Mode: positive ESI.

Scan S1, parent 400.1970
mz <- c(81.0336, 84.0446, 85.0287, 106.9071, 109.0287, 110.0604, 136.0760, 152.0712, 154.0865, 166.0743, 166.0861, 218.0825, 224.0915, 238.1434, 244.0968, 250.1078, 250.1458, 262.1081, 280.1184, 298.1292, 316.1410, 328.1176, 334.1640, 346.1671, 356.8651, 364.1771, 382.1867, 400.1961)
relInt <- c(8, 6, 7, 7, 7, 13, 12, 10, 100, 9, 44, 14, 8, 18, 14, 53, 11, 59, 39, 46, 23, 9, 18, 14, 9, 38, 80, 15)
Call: Ion C19H30NO8+, likely [M+H]+ of C19H29NO8; structure open. It comes off at 163 s.
Fragment ions: 400.1961: C19H30NO8+ (precursor); 382.1867: C19H28NO7+ loss of H2O; 364.1771: C19H26NO6+ loss of 2 H2O; 334.1640: C18H24NO5+ loss of CH6O3; 298.1292: C14H20NO6+; 280.1184: C14H18NO5+; 250.1078: C13H16NO4+; 238.1434: C13H20NO3+; 224.0915: C11H14NO4+; 166.0861: C9H12NO2+; 154.0865: C8H12NO2+; 152.0712: C8H10NO2+; 136.0760: C8H10NO+; 110.0604: C6H8NO+; 109.0287: C6H5O2+; 85.0287: C4H5O2+; 84.0446: C4H6NO+; 81.0336: C5H5O+

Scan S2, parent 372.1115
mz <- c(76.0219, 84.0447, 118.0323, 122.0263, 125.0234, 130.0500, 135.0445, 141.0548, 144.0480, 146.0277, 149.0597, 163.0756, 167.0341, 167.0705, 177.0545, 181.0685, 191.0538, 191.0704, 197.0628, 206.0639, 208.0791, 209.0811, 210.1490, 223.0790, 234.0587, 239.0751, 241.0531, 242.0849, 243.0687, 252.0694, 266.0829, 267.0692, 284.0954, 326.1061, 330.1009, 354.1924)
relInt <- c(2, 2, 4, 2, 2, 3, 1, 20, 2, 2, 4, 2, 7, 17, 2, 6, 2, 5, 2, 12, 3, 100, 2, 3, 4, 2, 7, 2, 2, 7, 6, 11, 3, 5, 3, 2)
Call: Ion C16H22NO7S+, likely [M+H]+ of C16H21NO7S; structure open. It comes off at 163 s.
Fragment ions: 326.1061: C15H20NO5S+ loss of CH2O2; 267.0692: C13H15O4S+; 252.0694: C12H14NO3S+; 241.0531: C11H13O4S+; 234.0587: C12H12NO2S+; 209.0811: C11H13O4+; 206.0639: C11H12NOS+; 191.0704: C11H11O3+; 181.0685: C10H13OS+; 167.0705: C9H11O3+; 167.0341: C8H7O4+; 141.0548: C7H9O3+

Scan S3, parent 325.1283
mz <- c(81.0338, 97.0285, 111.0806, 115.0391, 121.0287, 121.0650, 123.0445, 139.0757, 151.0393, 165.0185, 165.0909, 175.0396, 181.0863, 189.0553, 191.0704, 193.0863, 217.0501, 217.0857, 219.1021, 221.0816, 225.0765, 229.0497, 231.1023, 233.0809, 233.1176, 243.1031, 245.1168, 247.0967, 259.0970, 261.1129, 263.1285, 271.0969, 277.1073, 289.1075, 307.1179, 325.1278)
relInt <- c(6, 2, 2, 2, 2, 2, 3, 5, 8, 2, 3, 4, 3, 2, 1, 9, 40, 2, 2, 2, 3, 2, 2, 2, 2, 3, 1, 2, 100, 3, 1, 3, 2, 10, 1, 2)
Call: Ion formula C16H21O7+; adduct and structure open. It comes off at 161 s.
Fragment ions: 325.1278: C16H21O7+ (precursor); 289.1075: C16H17O5+ loss of 2 H2O; 259.0970: C15H15O4+ loss of CH6O3; 193.0863: C11H13O3+; 151.0393: C8H7O3+; 139.0757: C8H11O2+; 81.0338: C5H5O+

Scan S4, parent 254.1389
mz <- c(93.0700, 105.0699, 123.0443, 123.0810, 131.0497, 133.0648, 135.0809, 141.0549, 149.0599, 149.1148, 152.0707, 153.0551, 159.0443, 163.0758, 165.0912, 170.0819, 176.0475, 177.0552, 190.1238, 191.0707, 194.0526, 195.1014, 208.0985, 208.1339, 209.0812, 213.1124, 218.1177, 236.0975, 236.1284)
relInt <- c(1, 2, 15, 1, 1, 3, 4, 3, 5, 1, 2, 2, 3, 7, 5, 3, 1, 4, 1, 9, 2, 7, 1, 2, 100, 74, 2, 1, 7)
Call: Ion formula C13H20NO4+; adduct and structure open. It comes off at 163 s.
Fragment ions: 236.1284: C13H18NO3+ loss of H2O; 213.1124: C11H17O4+ loss of C2H3N; 209.0812: C11H13O4+ loss of C2H7N; 195.1014: C11H15O3+ loss of C2H5NO; 191.0707: C11H11O3+ loss of C2H9NO; 165.0912: C10H13O2+ loss of C3H7NO2; 163.0758: C10H11O2+ loss of C3H9NO2; 149.0599: C9H9O2+; 123.0443: C7H7O2+

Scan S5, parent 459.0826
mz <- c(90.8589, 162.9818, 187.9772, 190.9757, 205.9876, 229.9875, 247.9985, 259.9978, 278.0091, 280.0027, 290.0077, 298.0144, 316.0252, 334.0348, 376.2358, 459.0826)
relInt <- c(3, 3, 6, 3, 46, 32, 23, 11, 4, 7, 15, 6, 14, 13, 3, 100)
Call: Unknown. It comes off at 162 s.

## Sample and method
Organism or sample type: Bacillus subtilis
Acquired on: Q Exactive
Preparation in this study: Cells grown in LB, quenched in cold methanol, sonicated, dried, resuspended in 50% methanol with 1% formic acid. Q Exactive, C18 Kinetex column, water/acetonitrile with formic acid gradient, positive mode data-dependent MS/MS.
Title: Bacillus-Fungus interaction IV
Repository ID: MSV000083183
